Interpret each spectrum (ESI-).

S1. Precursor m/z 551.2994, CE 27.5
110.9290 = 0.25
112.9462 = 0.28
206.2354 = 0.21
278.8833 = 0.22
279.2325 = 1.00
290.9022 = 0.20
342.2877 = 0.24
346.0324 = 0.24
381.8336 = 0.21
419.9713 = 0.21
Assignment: No confident match or formula.

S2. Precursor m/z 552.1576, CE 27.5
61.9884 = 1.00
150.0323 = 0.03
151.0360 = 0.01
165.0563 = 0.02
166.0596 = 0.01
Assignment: No annotation.

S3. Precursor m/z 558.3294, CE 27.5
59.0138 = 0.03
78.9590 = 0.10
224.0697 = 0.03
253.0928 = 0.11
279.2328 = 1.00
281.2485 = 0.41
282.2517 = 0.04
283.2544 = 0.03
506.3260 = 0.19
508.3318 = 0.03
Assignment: No confident match or formula.

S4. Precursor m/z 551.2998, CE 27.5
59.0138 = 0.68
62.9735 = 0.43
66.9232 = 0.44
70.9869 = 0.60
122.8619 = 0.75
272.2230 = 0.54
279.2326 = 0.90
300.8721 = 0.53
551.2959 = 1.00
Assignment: Unknown.

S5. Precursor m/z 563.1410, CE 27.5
117.0345 = 0.07 C8H5O-
295.0614 = 0.09 C17H11O5-
297.0768 = 0.29 C17H13O5-
325.0719 = 0.12 C18H13O6-
353.0669 = 0.47 C19H13O7-
365.0670 = 0.08 C20H13O7- (loss of C6H14O7)
383.0774 = 0.34 C20H15O8- (loss of C6H12O6)
443.0983 = 0.09 C22H19O10- (loss of C4H8O4)
473.1091 = 0.08 C23H21O11- (loss of C3H6O3)
563.1412 = 1.00 C26H27O14- (precursor)
Assignment: O=c1cc(-c2ccc(O)cc2)oc2c(C3OC(CO)C(O)C(O)C3O)c(O)c(C3OC(CO)C(O)C3O)c(O)c12 or a close isomer (C26H28O14, [M-H]-). (p = 1.00).
Ranked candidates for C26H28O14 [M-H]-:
Schaftoside, O=c1cc(-c2ccc(O)cc2)oc2c(C3OCC(O)C(O)C3O)c(O)c(C3OC(CO)C(O)C(O)C3O)c(O)c12 (14%)
Isoschaftoside, O=c1cc(-c2ccc(O)cc2)oc2c(C3OC(CO)C(O)C(O)C3O)c(O)c(C3OCC(O)C(O)C3O)c(O)c12 (11%)
Apigenin 6-C-glucoside 8-C-arabinoside, O=c1cc(-c2ccc(O)cc2)oc2c(C3OC(CO)C(O)C3O)c(O)c(C3OC(CO)C(O)C(O)C3O)c(O)c12 (5%)
O=c1cc(-c2ccc(O)cc2)oc2c(C3OC(CO)C(O)C(O)C3O)c(O)c(C3OC(CO)C(O)C3O)c(O)c12 (3%)
none of these (67%)

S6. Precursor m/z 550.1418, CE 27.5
59.0138 = 0.24 C2H3O2-
61.9882 = 0.04
71.0139 = 0.14 C3H3O2-
72.9931 = 0.68 C2HO3-
89.0243 = 0.12 C3H5O3-
101.0244 = 0.14 C4H5O3-
119.0348 = 0.04 C4H7O4-
137.0118 = 0.51
152.0353 = 1.00 C7H6NO3-
179.0560 = 0.11 C6H11O6-
Assignment: C21H28NO16- fits the precursor and fragments; [M-H]- of C21H29NO16. Structure not assigned.

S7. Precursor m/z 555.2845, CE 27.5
71.0138 = 0.08 C3H3O2-
78.9859 = 0.07 CH3O2S-
79.9573 = 0.11
80.9651 = 0.78 HO3S-
94.9807 = 0.18 CH3O3S-
148.9913 = 0.07 C4H5O4S-
152.9864 = 0.08 C3H5O5S-
164.9863 = 0.14 C4H5O5S-
225.0075 = 0.18 C6H9O7S-
555.2846 = 1.00 C25H47O11S- (precursor)
Assignment: The ion is C25H47O11S-. (p = 1.00).

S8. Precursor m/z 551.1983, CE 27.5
59.0139 = 0.19 C2H3O2-
71.0139 = 0.21 C3H3O2-
85.0296 = 0.12 C4H5O2-
101.0244 = 0.11 C4H5O3-
113.0245 = 0.11 C5H5O3-
153.0193 = 0.86 C7H5O4-
161.0455 = 0.12 C6H9O5-
168.0427 = 1.00 C8H8O4-•
183.0661 = 0.46 C9H11O4-
491.1772 = 0.47 C21H31O13- (loss of C2H4O2)
Assignment: The ion is C23H35O15-. (p = 1.00).

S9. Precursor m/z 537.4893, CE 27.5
61.9881 = 0.01
125.0969 = 0.05 C8H13O-
187.0976 = 0.02
255.2332 = 0.62 C16H31O2-
281.2487 = 1.00 C18H33O2-
282.2536 = 0.01
499.3654 = 0.02
Assignment: The ion is C34H65O4-. (p = 0.99).

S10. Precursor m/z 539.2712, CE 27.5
59.0139 = 0.41 C2H3O2-
71.0138 = 0.25 C3H3O2-
73.0294 = 0.14 C3H5O2-
83.0138 = 0.09 C4H3O2-
85.0295 = 0.15 C4H5O2-
101.0244 = 0.30 C4H5O3-
113.0246 = 0.13 C5H5O3-
347.2065 = 0.08 C17H31O7- (loss of C7H12O6)
479.2499 = 0.12 C22H39O11- (loss of C2H4O2)
539.2711 = 1.00 C24H43O13- (precursor)
Assignment: Best ion formula, uncertain: C24H43O13-. (p = 0.62).

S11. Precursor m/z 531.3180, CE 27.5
59.0138 = 0.14 C2H3O2-
71.0138 = 0.13 C3H3O2-
75.0087 = 0.11 C2H3O3-
85.0295 = 0.12 C4H5O2-
113.0244 = 0.14 C5H5O3-
116.9286 = 0.06
249.0613 = 0.09 C9H13O8-
281.2485 = 1.00 C18H33O2-
449.2680 = 0.09
531.3176 = 0.72 C27H47O10- (precursor)
Assignment: Ion C27H47O10-, likely [M-H]- of C27H48O10; structure open. (p = 0.94).
Ranked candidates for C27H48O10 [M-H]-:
CCCCCCCCC=CCCCCCCCC(=O)OCC(O)COC1OC(C(=O)O)C(O)C(O)C1O (in silico) (8%)
CCCCCCCCC=CCCCCCCCC(=O)OCC(CO)OC1OC(C(=O)O)C(O)C(O)C1O (in silico) (5%)
CCCCCCCCC=CCCCCCCCC(=O)OC(CO)COC1OC(C(=O)O)C(O)C(O)C1O (in silico) (4%)
none of these (83%)

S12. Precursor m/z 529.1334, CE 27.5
59.0140 = 0.71 C2H3O2-
71.0138 = 1.00 C3H3O2-
85.0296 = 0.32 C4H5O2-
89.0244 = 0.45 C3H5O3-
101.0242 = 0.49 C4H5O3-
113.0245 = 0.33 C5H5O3-
179.0558 = 0.17 C6H11O6-
323.0984 = 0.82 C12H19O10-
493.1569 = 0.67 C20H29O14- (loss of HCl)
529.1389 = 0.18
Assignment: Level 3: related to the [M+Cl]- ion of Orcinol gentiobioside, Cc1cc(O)cc(OC2OC(COC3OC(CO)C(O)C(O)C3O)C(O)C(O)C2O)c1, with +CH2O2 (+46.0055 Da). (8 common, 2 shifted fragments) So [M+Cl]- of C20H30O14. The link is tentative. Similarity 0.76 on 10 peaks.

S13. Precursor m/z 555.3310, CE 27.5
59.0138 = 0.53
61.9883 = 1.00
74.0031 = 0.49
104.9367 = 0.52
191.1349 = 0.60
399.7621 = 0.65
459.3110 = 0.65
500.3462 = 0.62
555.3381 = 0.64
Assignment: Not annotated.

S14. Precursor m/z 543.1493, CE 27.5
59.0137 = 0.65 C2H3O2-
71.0138 = 0.39 C3H3O2-
89.0244 = 0.47 C3H5O3-
101.0243 = 0.17 C4H5O3-
119.0350 = 0.32 C4H7O4-
125.0241 = 0.20 C6H5O3-
153.0187 = 0.16
323.0990 = 0.85 C12H19O10-
507.1744 = 0.14
543.1492 = 1.00 C21H32ClO14- (precursor)
Assignment: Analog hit: 2-[(3,4,5-trihydroxyoxan-2-yl)oxymethyl]-6-(3,4,5-trimethoxyphenoxy)oxane-3,4,5-triol | COc1cc(OC2OC(COC3OCC(O)C(O)C3O)C(O)C(O)C2O)cc(OC)c1OC | [M+Cl]- | delta +30.0106 | +CH2O. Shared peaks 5, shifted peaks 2. Formula C21H32O14, [M+Cl]-. Treat the relationship as a lead only. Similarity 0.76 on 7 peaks.

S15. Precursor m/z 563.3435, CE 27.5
59.0139 = 1.00 C2H3O2-
71.0138 = 0.23 C3H3O2-
73.0294 = 0.09 C3H5O2-
83.0138 = 0.05 C4H3O2-
85.0295 = 0.16 C4H5O2-
101.0243 = 0.12 C4H5O3-
113.0244 = 0.14 C5H5O3-
161.0454 = 0.05 C6H9O5-
503.3233 = 0.46 C26H47O9- (loss of C2H4O2)
521.3331 = 0.27 C26H49O10- (loss of C2H2O)
Assignment: The ion is C28H51O11-. (p = 0.98).

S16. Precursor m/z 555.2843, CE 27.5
71.0138 = 0.08 C3H3O2-
78.9858 = 0.07 CH3O2S-
79.9573 = 0.11
80.9651 = 0.74 HO3S-
94.9808 = 0.18 CH3O3S-
134.9760 = 0.06 C3H3O4S-
152.9863 = 0.07 C3H5O5S-
164.9862 = 0.12 C4H5O5S-
225.0077 = 0.16 C6H9O7S-
555.2849 = 1.00 C25H47O11S- (precursor)
Assignment: The ion is C25H47O11S-. (p = 1.00).

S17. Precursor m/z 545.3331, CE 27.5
59.0138 = 1.00 C2H3O2-
71.0138 = 0.15 C3H3O2-
73.0293 = 0.05 C3H5O2-
85.0295 = 0.08 C4H5O2-
101.0243 = 0.08 C4H5O3-
113.0243 = 0.07 C5H5O3-
137.0972 = 0.04
161.0453 = 0.04 C6H9O5-
485.3111 = 0.25 C26H45O8- (loss of C2H4O2)
503.3226 = 0.12 C26H47O9- (loss of C2H2O)
Assignment: The ion is C28H49O10-. (p = 0.95).

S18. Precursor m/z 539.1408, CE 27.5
123.0087 = 0.46
137.0244 = 0.24 C7H5O3-
138.0322 = 0.28 C7H6O3-•
166.9984 = 0.34
182.0220 = 1.00 C8H6O5-•
183.0296 = 0.38 C8H7O5-
197.0455 = 0.88 C9H9O5-
327.0726 = 0.49 C14H15O9-
341.0878 = 0.24 C15H17O9- (loss of C9H10O5)
539.1399 = 0.55 C24H27O14- (precursor)
Assignment: The ion is C24H27O14-. (p = 1.00).

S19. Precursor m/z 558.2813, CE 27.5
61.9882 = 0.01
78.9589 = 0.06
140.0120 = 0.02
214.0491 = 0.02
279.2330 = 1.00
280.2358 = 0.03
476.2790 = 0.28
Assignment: Unknown.

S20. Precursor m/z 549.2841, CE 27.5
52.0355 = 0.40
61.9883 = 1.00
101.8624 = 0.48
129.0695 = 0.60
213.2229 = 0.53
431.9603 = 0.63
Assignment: Not annotated.

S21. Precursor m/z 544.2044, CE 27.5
59.0139 = 0.64 C2H3O2-
71.0138 = 0.46 C3H3O2-
73.0294 = 0.11 C3H5O2-
85.0295 = 0.13 C4H5O2-
89.0244 = 0.58 C3H5O3-
101.0244 = 0.40 C4H5O3-
113.0244 = 0.21 C5H5O3-
119.0349 = 0.21 C4H7O4-
322.1299 = 0.26 C16H20NO6-
484.1828 = 1.00 C22H30NO11- (loss of C2H4O2)
Assignment: Formula C22H31NO11 ([M+CH3COO]-), rings plus double bonds: 8. No structure assigned.

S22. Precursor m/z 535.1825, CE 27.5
147.0451 = 0.14 C9H7O2-
159.0450 = 0.11 C10H7O2-
160.0529 = 0.31 C10H8O2-•
161.0606 = 0.23 C10H9O2-
175.0763 = 0.30 C11H11O2-
177.0556 = 0.07 C10H9O3-
178.0634 = 0.09
284.1053 = 0.10 C17H16O4-•
299.1287 = 0.11 C18H19O4-
329.1397 = 1.00 C19H21O5-
Assignment: Ion C26H31O12-, likely [M-H]- of C26H32O12; structure open. (p = 0.99).

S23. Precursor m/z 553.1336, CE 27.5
59.0138 = 0.12 C2H3O2-
71.0138 = 0.08 C3H3O2-
89.0244 = 0.13 C3H5O3-
101.0243 = 0.05 C4H5O3-
132.0216 = 0.11
134.0373 = 0.08
160.0165 = 0.76
175.0399 = 1.00 C10H7O3-
193.0507 = 0.10 C10H9O4-
517.1567 = 0.56 C22H29O14- (loss of HCl)
Assignment: Ion C22H30ClO14-, likely [M+Cl]- of C22H30O14; structure open. Class: Cinnamic acids and derivatives. (p = 0.99).
Ranked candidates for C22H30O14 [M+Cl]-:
Arillatose B, COc1cc(C=CC(=O)OCC2OC(OC3(CO)OC(CO)C(O)C3O)C(O)C(O)C2O)ccc1O (30%)
COc1cc(C=CC(=O)OCC2OC(CO)(OC3OC(CO)C(O)C(O)C3O)C(O)C2O)ccc1O (9%)
none of these (61%)

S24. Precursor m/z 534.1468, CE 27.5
59.0139 = 0.09 C2H3O2-
71.0138 = 0.07 C3H3O2-
72.9931 = 0.03
89.0244 = 0.07 C3H5O3-
101.0244 = 0.05 C4H5O3-
113.0246 = 0.03
122.0248 = 0.04
149.0118 = 1.00
164.0353 = 0.42 C8H6NO3-
192.0304 = 0.10 C9H6NO4-
Assignment: The ion is C21H28NO15-. Class: Benzoxazines. (p = 1.00).

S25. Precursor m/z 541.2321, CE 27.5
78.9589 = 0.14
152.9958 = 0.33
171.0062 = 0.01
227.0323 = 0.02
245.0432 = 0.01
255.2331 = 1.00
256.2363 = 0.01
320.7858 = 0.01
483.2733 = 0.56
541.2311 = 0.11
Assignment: No annotation.

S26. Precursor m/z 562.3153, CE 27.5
61.9883 = 0.01
78.9590 = 0.31 O3P-
121.0293 = 0.09 C7H5O2-
152.9959 = 0.05 C3H6O5P-
168.0429 = 0.06 C4H11NO4P-
179.0354 = 0.04
224.0696 = 0.09 C7H15NO5P-
242.0802 = 0.02
277.2173 = 1.00 C18H29O2-
502.2944 = 0.82 C25H45NO7P- (loss of C2H4O2)
Assignment: lysophosphatidylcholine; LPC 18:3; C26H48NO7P; [M+HCOO]-.

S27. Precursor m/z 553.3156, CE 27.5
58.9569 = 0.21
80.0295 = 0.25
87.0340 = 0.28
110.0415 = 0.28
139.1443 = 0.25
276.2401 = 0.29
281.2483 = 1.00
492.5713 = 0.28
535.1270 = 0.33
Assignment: No confident match or formula.

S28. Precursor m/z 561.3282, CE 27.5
57.0345 = 1.00 C3H5O-
59.0139 = 0.63 C2H3O2-
83.0137 = 0.04
92.1170 = 0.03
99.0451 = 0.56 C5H7O2-
101.0244 = 0.16 C4H5O3-
125.0241 = 0.03
197.1553 = 0.02
357.2644 = 0.08 C20H37O5-
501.3074 = 0.36 C26H45O9- (loss of C2H4O2)
Assignment: Best ion formula, uncertain: C28H49O11-. (p = 0.76).

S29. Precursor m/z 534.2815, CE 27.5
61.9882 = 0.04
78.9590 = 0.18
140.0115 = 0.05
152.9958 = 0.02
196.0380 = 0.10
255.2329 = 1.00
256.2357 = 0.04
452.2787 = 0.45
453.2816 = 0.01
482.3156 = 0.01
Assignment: Unassigned.

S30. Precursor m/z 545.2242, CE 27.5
59.0139 = 0.35 C2H3O2-
71.0137 = 0.39 C3H3O2-
72.9930 = 0.13 C2HO3-
75.0086 = 0.33 C2H3O3-
85.0294 = 0.49 C4H5O2-
87.0085 = 0.14 C3H3O3-
113.0242 = 0.46 C5H5O3-
193.0350 = 0.21 C6H9O7-
235.0460 = 0.15 C8H11O8-
545.2241 = 1.00 C25H37O13- (precursor)
Assignment: The ion is C25H37O13-. (p = 0.99).

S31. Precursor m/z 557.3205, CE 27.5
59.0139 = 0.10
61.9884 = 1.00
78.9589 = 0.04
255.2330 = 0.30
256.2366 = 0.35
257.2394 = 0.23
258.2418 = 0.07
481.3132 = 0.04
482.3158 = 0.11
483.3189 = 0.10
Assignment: No confident match or formula.

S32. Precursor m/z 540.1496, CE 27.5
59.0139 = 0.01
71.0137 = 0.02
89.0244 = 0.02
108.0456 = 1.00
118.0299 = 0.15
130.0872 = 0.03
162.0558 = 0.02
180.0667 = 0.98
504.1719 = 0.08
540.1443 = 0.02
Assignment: Not annotated.

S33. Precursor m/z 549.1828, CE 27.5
59.0138 = 0.04 C2H3O2-
71.0138 = 0.03
89.0243 = 0.04
101.0244 = 0.02
119.0348 = 0.02
122.0371 = 0.03
125.0245 = 0.02
150.0322 = 1.00 C8H6O3-•
165.0556 = 0.75 C9H9O3-
323.0988 = 0.06 C12H19O10-
Assignment: The ion is C23H33O15-. (p = 0.97).

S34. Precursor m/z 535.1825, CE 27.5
147.0451 = 0.64 C9H7O2-
159.0451 = 0.24 C10H7O2-
160.0529 = 0.35 C10H8O2-•
164.0478 = 0.21 C9H8O3-•
175.0762 = 0.33 C11H11O2-
268.0742 = 0.32 C16H12O4-•
283.0976 = 0.45 C17H15O4-
329.1396 = 1.00 C19H21O5-
373.1293 = 0.26 C20H21O7- (loss of C6H10O5)
535.1832 = 0.51 C26H31O12- (precursor)
Assignment: Ion C26H31O12-, likely [M-H]- of C26H32O12; structure open. (p = 0.95).

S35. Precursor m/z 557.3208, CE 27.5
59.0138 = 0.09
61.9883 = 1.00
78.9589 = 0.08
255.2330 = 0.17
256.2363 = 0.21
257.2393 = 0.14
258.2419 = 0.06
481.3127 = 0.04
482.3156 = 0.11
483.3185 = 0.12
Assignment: Unknown.

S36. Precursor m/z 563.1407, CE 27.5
117.0344 = 0.06 C8H5O-
295.0604 = 0.07 C17H11O5-
297.0767 = 0.27 C17H13O5-
325.0720 = 0.12 C18H13O6-
353.0667 = 0.44 C19H13O7-
365.0667 = 0.08 C20H13O7- (loss of C6H14O7)
383.0772 = 0.42 C20H15O8- (loss of C6H12O6)
443.0995 = 0.06
473.1094 = 0.07 C23H21O11- (loss of C3H6O3)
563.1408 = 1.00 C26H27O14- (precursor)
Assignment: O=c1cc(-c2ccc(O)cc2)oc2c(C3OC(CO)C(O)C(O)C3O)c(O)c(C3OC(CO)C(O)C3O)c(O)c12 or a close isomer (C26H28O14, [M-H]-). (p = 1.00).
Ranked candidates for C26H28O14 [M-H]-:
Schaftoside, O=c1cc(-c2ccc(O)cc2)oc2c(C3OCC(O)C(O)C3O)c(O)c(C3OC(CO)C(O)C(O)C3O)c(O)c12 (14%)
Isoschaftoside, O=c1cc(-c2ccc(O)cc2)oc2c(C3OC(CO)C(O)C(O)C3O)c(O)c(C3OCC(O)C(O)C3O)c(O)c12 (11%)
Apigenin 6-C-glucoside 8-C-arabinoside, O=c1cc(-c2ccc(O)cc2)oc2c(C3OC(CO)C(O)C3O)c(O)c(C3OC(CO)C(O)C(O)C3O)c(O)c12 (5%)
O=c1cc(-c2ccc(O)cc2)oc2c(C3OC(CO)C(O)C(O)C3O)c(O)c(C3OC(CO)C(O)C3O)c(O)c12 (3%)
none of these (67%)

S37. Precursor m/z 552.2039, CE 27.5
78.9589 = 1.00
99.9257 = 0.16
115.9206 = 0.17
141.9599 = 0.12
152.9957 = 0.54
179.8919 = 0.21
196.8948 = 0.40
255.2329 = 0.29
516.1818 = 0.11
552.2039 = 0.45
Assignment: Unknown.

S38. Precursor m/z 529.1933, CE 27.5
59.0139 = 0.77 C2H3O2-
71.0138 = 0.25 C3H3O2-
73.0295 = 0.10 C3H5O2-
85.0294 = 0.10 C4H5O2-
89.0244 = 0.15 C3H5O3-
101.0244 = 0.18 C4H5O3-
113.0246 = 0.09 C5H5O3-
119.0349 = 0.05 C4H7O4-
443.1936 = 0.05
485.2033 = 1.00 C23H33O11- (loss of CO2)
Assignment: Ion C24H33O13-, likely [M-H]- of C24H34O13; structure open. (p = 0.92).

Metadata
Organism listed for the study: Triticum aestivum
Acquired on: Q Exactive
Data set: Reference metabolome of Triticum aestivum, several tissues, redundant spectra removed
